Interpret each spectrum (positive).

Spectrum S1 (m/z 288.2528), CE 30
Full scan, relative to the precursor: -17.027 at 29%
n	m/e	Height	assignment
1	57.0709	0.127	C4H9+
2	69.0706	0.078	C5H9+
3	70.0662	0.073
4	83.0861	0.077	C6H11+
5	88.0762	1.000
6	95.0862	0.081	C7H11+
7	106.0871	0.201
8	107.0499	0.130	C7H7O+
9	119.0863	0.553	C9H11+
10	135.0802	0.207	C9H11O+
11	175.0149	0.181
12	176.0183	0.056
13	227.1990	0.443
14	288.2523	0.168	precursor
ID: The ion is C16H34NO3+. Retention 14.4 min.

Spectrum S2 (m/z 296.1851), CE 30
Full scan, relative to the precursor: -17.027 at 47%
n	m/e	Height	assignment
1	57.0709	0.938	C4H9+
2	71.0868	0.400	C5H11+
3	81.0707	0.474	C6H9+
4	83.0861	0.846	C6H11+
5	85.0288	0.539	C4H5O2+
6	95.0862	1.000	C7H11+
7	109.1013	0.855	C8H13+
8	121.1023	0.564	C9H13+
9	123.0803	0.653	C8H11O+
10	133.0646	0.475	C9H9O+
11	137.0963	0.340	C9H13O+
12	219.8750	0.547
13	221.1172	0.847	C13H17O3+ (loss of C3H9NO)
14	281.0517	0.384
ID: The ion is C16H26NO4+. Retention 14.2 min.

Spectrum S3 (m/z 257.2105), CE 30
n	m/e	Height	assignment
1	57.0710	0.424	C4H9+
2	69.0707	0.396	C5H9+
3	81.0708	0.474	C6H9+
4	83.0862	0.604	C6H11+
5	85.0653	0.563	C5H9O+
6	95.0863	0.994	C7H11+
7	97.1016	0.621	C7H13+
8	99.0808	0.312	C6H11O+
9	109.1015	1.000	C8H13+
10	123.1177	0.671	C9H15+
11	179.1788	0.295
12	189.1638	0.481	C14H21+ (loss of CH8O3)
13	226.1799	0.705
14	243.1950	0.674
ID: Likely formula C15H28O3 ([M+H]+, ion C15H29O3+). Retention 14.8 min.
Candidates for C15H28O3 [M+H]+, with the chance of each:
- methyl 12-oxotetradecanoate, CCC(=O)CCCCCCCCCCC(=O)OC (0.15)
- none of these (0.85)

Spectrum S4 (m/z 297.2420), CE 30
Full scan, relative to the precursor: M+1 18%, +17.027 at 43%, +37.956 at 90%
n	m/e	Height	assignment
1	69.0706	0.407	C5H9+
2	73.0408	0.843
3	81.0705	0.528	C6H9+
4	83.0859	0.432	C6H11+
5	95.0861	0.645	C7H11+
6	97.1016	0.334	C7H13+
7	107.0858	0.333	C8H11+
8	109.1012	1.000	C8H13+
9	121.1010	0.510	C9H13+
10	123.1176	0.404	C9H15+
11	137.0963	0.360	C9H13O+
12	149.1335	0.451	C11H17+
13	279.2325	0.954	C18H31O2+ (loss of H2O)
14	281.0514	0.456
ID: The ion is C18H33O3+. Retention 14.9 min.

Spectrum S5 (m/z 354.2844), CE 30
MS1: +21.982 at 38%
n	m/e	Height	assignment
1	55.0551	0.032
2	57.0709	0.023
3	59.0503	0.139	C3H7O+
4	69.0706	0.026
5	83.0861	0.039
6	87.0449	0.109	C4H7O2+
7	89.0604	0.027
8	95.0862	0.029
9	101.0968	0.052	C6H13O+
10	103.0758	1.000	C5H11O2+
11	104.0796	0.024
12	109.1013	0.027
13	119.0704	0.048	C5H11O3+
14	163.1325	0.030
ID: Likely formula C17H36O6 ([M+NH4]+, ion C17H40NO6+). Class: Organooxygen compounds. Retention 14.9 min.
Candidates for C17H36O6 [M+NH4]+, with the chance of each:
- CCCCOCCOCCOCOCCOCCOCCCC (0.42)
- none of these (0.58)

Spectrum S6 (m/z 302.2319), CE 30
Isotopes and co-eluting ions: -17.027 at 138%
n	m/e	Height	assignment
1	57.0709	0.260	C4H9+
2	69.0706	0.319	C5H9+
3	95.0862	0.323	C7H11+
4	109.1024	0.339	C8H13+
5	147.1177	0.288	C11H15+
6	183.1378	0.418	C11H19O2+
7	191.0099	0.713
8	197.0806	0.233
9	211.0958	0.528
10	221.1919	1.000	C15H25O+ (loss of CH7NO3)
11	240.2331	0.415	C15H30NO+ (loss of CH2O3)
12	247.0753	0.361
13	249.1851	0.805	C16H25O2+ (loss of 2 H2O + NH3)
14	267.1963	0.509	C16H27O3+ (loss of H2O + NH3)
ID: The ion is C16H32NO4+. Retention 14.4 min.

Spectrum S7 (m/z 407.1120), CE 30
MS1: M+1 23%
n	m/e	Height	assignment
1	101.0238	0.023
2	229.0491	0.045
3	289.0849	0.027
4	333.0754	0.215
5	334.0787	0.023
6	343.0984	0.033
7	361.1062	0.079
8	371.0899	0.170
9	372.0941	0.024
10	389.1044	1.000	C23H17O6+ (loss of H2O)
11	390.1037	0.146
ID: Likely formula C23H18O7 ([M+H]+, ion C23H19O7+). Class: Benzene and substituted derivatives. Retention 14.2 min.
Candidates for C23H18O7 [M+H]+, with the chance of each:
- O=C(O)CCC(=O)c1ccc(Oc2ccc(Oc3ccc(C(=O)O)cc3)cc2)cc1 (in silico) (0.19)
- none of these (0.81)

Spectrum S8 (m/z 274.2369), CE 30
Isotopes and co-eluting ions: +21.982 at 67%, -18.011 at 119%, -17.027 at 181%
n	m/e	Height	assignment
1	57.0709	0.435	C4H9+
2	69.0706	0.492	C5H9+
3	71.0862	0.458	C5H11+
4	83.0861	0.465	C6H11+
5	95.0862	0.529	C7H11+
6	97.1016	0.459	C7H13+
7	101.0602	0.365	C5H9O2+
8	109.1013	1.000	C8H13+
9	123.1165	0.821	C9H15+
10	137.1329	0.462	C10H17+
11	163.1483	0.629	C12H19+
12	193.1950	0.801	C14H25+ (loss of CH7NO3)
13	239.1281	0.363
14	256.2092	0.559
ID: The ion is C15H32NO3+. Retention 14.7 min.

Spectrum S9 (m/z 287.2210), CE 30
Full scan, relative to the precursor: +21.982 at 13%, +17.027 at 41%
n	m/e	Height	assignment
1	57.0709	0.404	C4H9+
2	70.0584	0.498
3	81.0708	0.510	C6H9+
4	95.0862	0.801	C7H11+
5	109.1013	0.497	C8H13+
6	119.0864	1.000	C9H11+
7	121.1010	0.375	C9H13+
8	135.1175	0.390	C10H15+
9	149.0594	0.422
10	175.0147	0.933
11	177.0684	0.428
12	215.1805	0.469	C16H23+ (loss of H8O4)
13	227.2000	0.531
14	251.2007	0.820	C16H27O2+ (loss of 2 H2O)
ID: Likely formula C16H30O4 ([M+H]+, ion C16H31O4+). Retention 14.4 min.

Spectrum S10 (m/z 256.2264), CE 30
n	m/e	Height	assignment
1	69.0705	0.556	C5H9+
2	81.0705	0.536	C6H9+
3	83.0861	0.611	C6H11+
4	95.0861	1.000	C7H11+
5	97.1015	0.649	C7H13+
6	109.1012	0.838	C8H13+
7	111.1176	0.324	C8H15+
8	121.1021	0.388	C9H13+
9	123.1177	0.484	C9H15+
10	137.1329	0.248	C10H17+
11	147.1177	0.242
12	161.0966	0.217
13	198.2214	0.542	C13H28N+ (loss of C2H2O2)
14	203.1806	0.214	C15H23+ (loss of 2 H2O + NH3)
ID: The ion is C15H30NO2+. Retention 14.7 min.

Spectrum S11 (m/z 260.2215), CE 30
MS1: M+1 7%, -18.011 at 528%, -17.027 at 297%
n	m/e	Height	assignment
1	57.0709	0.344	C4H9+
2	69.0706	0.234	C5H9+
3	81.0706	0.474	C6H9+
4	83.0861	0.336	C6H11+
5	94.0656	0.376
6	95.0860	0.668	C7H11+
7	97.1016	0.267	C7H13+
8	109.1022	0.469	C8H13+
9	111.0443	1.000	C6H7O2+
10	123.1178	0.445	C9H15+
11	133.1010	0.236	C10H13+
12	156.1759	0.251	C10H22N+
13	189.1637	0.295	C14H21+ (loss of H9NO3)
14	243.1945	0.992
ID: The ion is C14H30NO3+. Retention 14.7 min.

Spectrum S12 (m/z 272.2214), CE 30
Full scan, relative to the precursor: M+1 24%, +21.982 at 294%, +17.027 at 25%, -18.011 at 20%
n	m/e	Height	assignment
1	69.0706	0.145	C5H9+
2	71.0862	0.144	C5H11+
3	81.0707	0.266	C6H9+
4	83.0861	0.253	C6H11+
5	95.0860	0.369	C7H11+
6	97.1016	0.207	C7H13+
7	109.1009	0.344	C8H13+
8	121.1023	0.240	C9H13+
9	177.1646	0.261	C13H21+ (loss of C2H9NO3)
10	194.1921	0.179
11	195.1737	0.201
12	220.0421	0.168
13	240.1974	1.000	C14H26NO2+ (loss of CH4O)
14	254.2139	0.184
ID: The ion is C15H30NO3+. Retention 15.0 min.

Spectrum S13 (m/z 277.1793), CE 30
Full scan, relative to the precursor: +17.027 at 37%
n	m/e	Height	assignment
1	57.0708	0.270	C4H9+
2	69.0706	0.076	C5H9+
3	83.0861	0.072	C6H11+
4	107.0858	0.070	C8H11+
5	109.1013	0.100	C8H13+
6	121.1023	0.070	C9H13+
7	123.0803	0.105	C8H11O+
8	161.0966	0.118	C11H13O+
9	165.0544	0.285	C9H9O3+
10	175.1115	0.067	C12H15O+
11	221.1172	1.000	C13H17O3+ (loss of C4H8)
12	222.1216	0.073
13	235.1693	0.397	C15H23O2+ (loss of C2H2O)
14	277.1819	0.564	precursor
ID: Likely formula C17H24O3 ([M+H]+, ion C17H25O3+). Retention 14.9 min.

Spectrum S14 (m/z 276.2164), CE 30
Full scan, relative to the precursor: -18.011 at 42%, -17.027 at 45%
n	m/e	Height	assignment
1	57.0709	0.285	C4H9+
2	71.0862	0.253	C5H11+
3	81.0707	0.160	C6H9+
4	95.0862	0.318	C7H11+
5	97.1016	0.140	C7H13+
6	109.1013	0.186	C8H13+
7	121.1023	0.203	C9H13+
8	125.0965	0.210	C8H13O+
9	177.1642	0.480	C13H21+ (loss of CH9NO4)
10	187.1492	0.218	C14H19+ (loss of H11NO4)
11	195.1741	0.376
12	235.1692	0.184
13	257.1530	0.214
14	259.1907	1.000	C14H27O4+ (loss of NH3)
ID: Likely formula C14H26O4 ([M+NH4]+, ion C14H30NO4+). Retention 14.9 min.
Candidates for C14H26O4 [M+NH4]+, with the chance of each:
- Tetradecanedioic acid, O=C(O)CCCCCCCCCCCCC(=O)O (0.28)
- none of these (0.72)

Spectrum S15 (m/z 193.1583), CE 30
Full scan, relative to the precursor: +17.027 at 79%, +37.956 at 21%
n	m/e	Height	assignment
1	72.9377	0.171
2	81.0706	0.181	C6H9+
3	95.0861	0.292	C7H11+ (loss of C6H10O)
4	109.1012	0.245	C8H13+ (loss of C5H8O)
5	116.9644	0.345
6	132.9584	0.521
7	133.1009	0.203	C10H13+ (loss of C3H8O)
8	135.0443	0.158
9	149.1331	0.151	C11H17+ (loss of C2H4O)
10	150.9693	0.199
11	160.9532	0.179
12	175.1487	0.646	C13H19+ (loss of H2O)
13	176.1430	0.202
14	193.1586	1.000	precursor
ID: Likely formula C13H20O ([M+H]+, ion C13H21O+). Retention 14.7 min.

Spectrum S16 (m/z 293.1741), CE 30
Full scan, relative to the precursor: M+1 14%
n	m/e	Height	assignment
1	57.0709	0.301	C4H9+
2	70.0762	0.077
3	87.0081	0.195	C3H3O3+
4	135.0445	0.045	C8H7O2+
5	149.0232	0.162	C8H5O3+
6	163.1130	0.073	C11H15O+
7	191.1054	0.136
8	209.1173	0.129	C12H17O3+ (loss of C5H8O)
9	219.1746	1.000	C15H23O+ (loss of C2H2O3)
10	220.1783	0.073
11	237.1135	0.394	C13H17O4+ (loss of C4H8)
12	247.1711	0.038
13	265.1818	0.197	C16H25O3+ (loss of CO)
14	293.1745	0.393	precursor
ID: Likely formula C17H24O4 ([M+H]+, ion C17H25O4+). Retention 14.4 min.
Candidates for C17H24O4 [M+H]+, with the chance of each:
- 3-(3,5-ditert-butyl-4-hydroxyphenyl)-2-oxopropanoic acid, CC(C)(C)c1cc(CC(=O)C(=O)O)cc(C(C)(C)C)c1O (0.48)
- none of these (0.52)

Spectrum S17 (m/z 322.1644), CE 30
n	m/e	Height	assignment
1	69.0706	0.109	C5H9+
2	81.0707	0.098	C6H9+
3	83.0861	0.031
4	93.0707	0.072	C7H9+
5	95.0862	0.059	C7H11+
6	97.1016	0.063	C7H13+
7	111.1176	0.048	C8H15+
8	120.0448	0.137	C7H6NO+
9	121.1010	0.086	C9H13+
10	122.0610	0.043	C7H8NO+
11	138.0560	0.130	C7H8NO2+
12	139.1125	0.206	C9H15O+
13	163.1108	0.041
14	166.0504	1.000	C8H8NO3+
ID: The ion is C17H24NO5+. Retention 14.4 min.

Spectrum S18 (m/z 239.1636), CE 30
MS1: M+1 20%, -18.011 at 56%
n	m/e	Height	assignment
1	57.0710	0.517	C4H9+
2	59.0503	0.175	C3H7O+
3	73.0404	0.152
4	83.0861	0.129	C6H11+
5	89.0604	0.156
6	95.0861	0.215	C7H11+
7	105.0338	0.185	C7H5O+
8	109.1013	0.507	C8H13+
9	123.1178	0.500	C9H15+
10	135.1173	0.147	C10H15+
11	137.0963	1.000	C9H13O+
12	163.0753	0.200
13	179.1783	0.143
14	193.1593	0.213	C13H21O+ (loss of CH2O2)
ID: Likely formula C14H22O3 ([M+H]+, ion C14H23O3+). Retention 14.8 min.

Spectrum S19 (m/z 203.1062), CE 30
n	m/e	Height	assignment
1	57.0709	0.025
2	77.0063	0.021
3	83.0861	0.023
4	95.0168	0.041
5	161.0966	1.000	C11H13O+ (loss of C2H2O)
6	162.1001	0.060
7	175.1115	0.070	C12H15O+ (loss of CO)
8	185.0977	0.061	C13H13O+ (loss of H2O)
9	203.1064	0.654	precursor
ID: The ion is C13H15O2+. Retention 15.0 min.

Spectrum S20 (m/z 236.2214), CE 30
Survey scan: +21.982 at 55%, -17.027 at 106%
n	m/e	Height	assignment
1	55.0551	0.074	C4H7+
2	57.0708	0.438	C4H9+
3	71.0862	0.323	C5H11+
4	81.0706	0.057	C6H9+
5	86.0967	0.189
6	89.0603	0.639
7	107.0710	1.000	C4H11O3+
8	109.1013	0.068	C8H13+
9	116.0532	0.084
10	121.1022	0.060	C9H13+
11	141.0008	0.158
12	172.1153	0.070
13	179.1057	0.127
14	219.0484	0.687
ID: Likely formula C12H26O3 ([M+NH4]+, ion C12H30NO3+). Class: Organooxygen compounds. Retention 14.7 min.

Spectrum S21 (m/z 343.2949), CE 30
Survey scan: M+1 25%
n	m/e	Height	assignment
1	240.2331	1.000	C15H30NO+
2	241.2357	0.076
ID: The ion is C19H39N2O3+. Class: Carboxylic acids and derivatives. Retention 14.9 min.

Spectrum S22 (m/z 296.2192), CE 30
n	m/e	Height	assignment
1	57.0709	0.105	C4H9+
2	81.0706	0.150	C6H9+
3	83.0861	0.087	C6H11+
4	85.0652	0.075	C5H9O+
5	95.0863	0.184	C7H11+
6	107.0501	0.141	C7H7O+
7	109.1013	0.188	C8H13+
8	121.1010	0.140	C9H13+
9	135.1175	0.105	C10H15+
10	149.1336	0.100	C11H17+
11	193.1237	0.106
12	221.1172	0.116
13	277.2169	0.093
14	296.2215	1.000	precursor
ID: The ion is C15H31NNaO3+. This ion alone may not settle the call. Retention 14.7 min.

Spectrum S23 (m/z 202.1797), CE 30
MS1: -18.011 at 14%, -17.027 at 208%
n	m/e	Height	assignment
1	57.0709	0.380	C4H9+
2	69.0706	0.257	C5H9+
3	71.0868	0.205	C5H11+
4	81.0707	0.339	C6H9+
5	83.0862	0.464	C6H11+
6	95.0862	0.268	C7H11+
7	97.0653	0.284	C6H9O+
8	109.1013	0.390	C8H13+ (loss of C3H11NO2)
9	114.0552	0.177
10	149.1337	0.958	C11H17+ (loss of 2 H2O + NH3)
11	161.0966	0.273
12	167.1433	1.000	C11H19O+ (loss of H2O + NH3)
13	185.1546	0.244	C11H21O2+ (loss of NH3)
14	202.1817	0.285	precursor
ID: Likely formula C11H20O2 ([M+NH4]+, ion C11H24NO2+). Retention 14.5 min.
Candidates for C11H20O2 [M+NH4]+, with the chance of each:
- CCCCCCC1(C)CCC(=O)O1 (0.08)
- gamma-Undecalactone, CCCCCCCC1CCC(=O)O1 (0.06)
- 5-Hexyl-4-methyldihydrofuran-2(3H)-one, CCCCCCC1OC(=O)CC1C (0.04)
- none of these (0.82)

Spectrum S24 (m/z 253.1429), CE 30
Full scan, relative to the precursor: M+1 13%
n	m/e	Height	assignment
1	57.0709	0.365	C4H9+
2	69.0706	0.139	C5H9+
3	81.0706	0.120	C6H9+
4	83.0861	0.115	C6H11+
5	95.0861	0.166	C7H11+
6	97.1016	0.087	C7H13+
7	98.9843	0.378
8	109.1016	0.160	C8H13+
9	121.1022	0.098	C9H13+
10	137.0598	0.090	C8H9O2+
11	165.0543	1.000	C9H9O3+ (loss of C5H12O)
12	197.1173	0.128	C11H17O3+ (loss of C3H4O)
13	217.1971	0.136
14	221.1167	0.430
ID: Likely formula C14H20O4 ([M+H]+, ion C14H21O4+). Retention 14.9 min.

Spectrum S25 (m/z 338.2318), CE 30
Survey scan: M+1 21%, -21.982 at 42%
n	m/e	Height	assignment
1	57.0709	0.645	C4H9+
2	69.0706	0.732	C5H9+
3	70.9103	0.407
4	71.0862	0.407	C5H11+
5	81.0707	0.665	C6H9+
6	83.0861	0.776	C6H11+
7	95.0862	0.777	C7H11+
8	97.1015	1.000	C7H13+
9	109.1013	0.466	C8H13+
10	111.1176	0.457	C8H15+
11	121.1023	0.407	C9H13+
12	135.1175	0.644	C10H15+
13	149.1336	0.413	C11H17+
14	303.3039	0.474
ID: The ion is C19H32NO4+. Retention 14.6 min.

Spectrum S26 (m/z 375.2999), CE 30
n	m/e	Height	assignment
1	57.0709	0.070	C4H9+
2	58.0659	0.200	C3H8N+
3	83.0861	0.036
4	95.0862	0.046	C7H11+
5	109.1013	0.036
6	119.0852	0.045	C9H11+
7	123.0816	0.038
8	140.1440	0.100	C9H18N+
9	157.1335	0.383	C8H17N2O+
10	219.1744	1.000	C15H23O+
11	220.1784	0.083
12	248.2026	0.065	C16H26NO+
13	295.2276	0.038
14	375.3026	0.632	precursor
ID: The ion is C23H39N2O2+. Retention 14.6 min.

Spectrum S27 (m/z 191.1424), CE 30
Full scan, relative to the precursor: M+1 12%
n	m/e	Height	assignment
1	57.0709	0.093	C4H9+
2	59.0502	0.157	C3H7O+
3	93.0375	0.056
4	107.0500	0.225	C7H7O+ (loss of C6H12)
5	113.9640	0.028
6	127.9564	0.110
7	128.9508	0.033
8	135.0800	1.000	C9H11O+ (loss of C4H8)
9	136.0849	0.045
10	145.9666	0.189
11	148.1128	0.042
12	159.9815	0.031
13	163.9774	0.076
14	173.1329	0.027
ID: The ion is C13H19O+. This ion alone may not settle the call. Retention 14.2 min.

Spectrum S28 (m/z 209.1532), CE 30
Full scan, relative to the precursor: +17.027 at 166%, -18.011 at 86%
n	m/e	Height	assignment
1	57.0709	0.014	C4H9+
2	81.0706	0.026	C6H9+
3	84.9604	0.019
4	95.0862	0.021	C7H11+
5	107.0858	0.024	C8H11+
6	109.1013	0.014	C8H13+
7	121.1010	0.022	C9H13+ (loss of C4H8O2)
8	133.1010	0.013	C10H13+ (loss of C3H8O2)
9	135.1160	0.016
10	149.0611	0.017
11	163.1483	0.013	C12H19+ (loss of CH2O2)
12	173.1329	0.018	C13H17+ (loss of 2 H2O)
13	191.1433	0.017	C13H19O+ (loss of H2O)
14	209.1545	1.000	precursor
ID: Likely formula C13H20O2 ([M+H]+, ion C13H21O2+). Retention 14.2 min.

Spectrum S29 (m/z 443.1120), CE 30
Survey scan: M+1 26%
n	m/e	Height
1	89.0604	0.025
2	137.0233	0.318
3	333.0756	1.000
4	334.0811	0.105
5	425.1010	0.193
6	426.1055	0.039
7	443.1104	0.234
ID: Unknown. Retention 14.6 min.

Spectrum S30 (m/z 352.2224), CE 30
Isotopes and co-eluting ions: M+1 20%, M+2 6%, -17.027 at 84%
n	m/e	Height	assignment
1	57.0709	0.030
2	69.0706	0.022
3	95.0862	0.024
4	109.1013	0.035
5	123.0816	0.030
6	147.1160	0.021
7	163.1128	0.029
8	219.1741	0.152	C13H21N3+•
9	247.1707	1.000	C16H23O2+
10	248.1725	0.087
ID: Formula only (level 4): C18H29N3O4, [M+H]+. Retention 14.9 min.

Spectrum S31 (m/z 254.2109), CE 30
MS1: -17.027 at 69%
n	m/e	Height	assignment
1	57.0708	0.361	C4H9+
2	69.0706	0.447	C5H9+
3	81.0706	0.453	C6H9+
4	83.0860	0.303	C6H11+
5	95.0861	0.813	C7H11+
6	109.1011	0.735	C8H13+
7	121.1020	0.502	C9H13+
8	135.1171	0.420	C10H15+
9	138.1281	0.264	C9H16N+
10	152.1439	0.401	C10H18N+
11	161.0967	0.321
12	191.1805	0.383	C14H23+ (loss of CH5NO2)
13	208.2050	0.771
14	254.2134	1.000	precursor
ID: The ion is C15H28NO2+. Retention 14.5 min.

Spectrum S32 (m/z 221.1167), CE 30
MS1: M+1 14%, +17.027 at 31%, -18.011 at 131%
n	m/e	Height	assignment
1	57.0708	0.021
2	161.0965	1.000	C11H13O+ (loss of C2H4O2)
3	162.0999	0.060
4	175.1115	0.075	C12H15O+ (loss of CH2O2)
5	179.1058	0.021
6	203.1066	0.027
7	221.1171	0.347	precursor
ID: The ion is C13H17O3+. Retention 15.0 min.

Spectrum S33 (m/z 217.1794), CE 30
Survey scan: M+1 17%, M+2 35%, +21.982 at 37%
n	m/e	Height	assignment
1	57.0708	0.415	C4H9+
2	69.0706	0.875	C5H9+
3	71.0862	0.169	C5H11+
4	83.0868	0.275	C6H11+
5	89.0603	0.581
6	97.1016	0.210	C7H13+
7	111.1175	1.000	C8H15+
8	125.0965	0.266
9	129.1273	0.413	C8H17O+ (loss of C4H8O2)
10	130.0324	0.368
11	155.0711	0.279
12	171.1492	0.236
13	173.0806	0.364
14	202.9637	0.170
ID: Likely formula C12H24O3 ([M+H]+, ion C12H25O3+). Retention 14.1 min.

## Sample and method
Source: Homo sapiens
Acquired on: Agilent 6545 QTOF
Run details: genotype: KDM2B knockdown (shKDM2B); strain: MDA-MB-231; extract: 80% methanol; material: breast cancer cells; chromatography: Reversed phase; Agilent InfityLab Poroshell 120 SB-C18 (100 x 2.1mm, 2.7um)
Study: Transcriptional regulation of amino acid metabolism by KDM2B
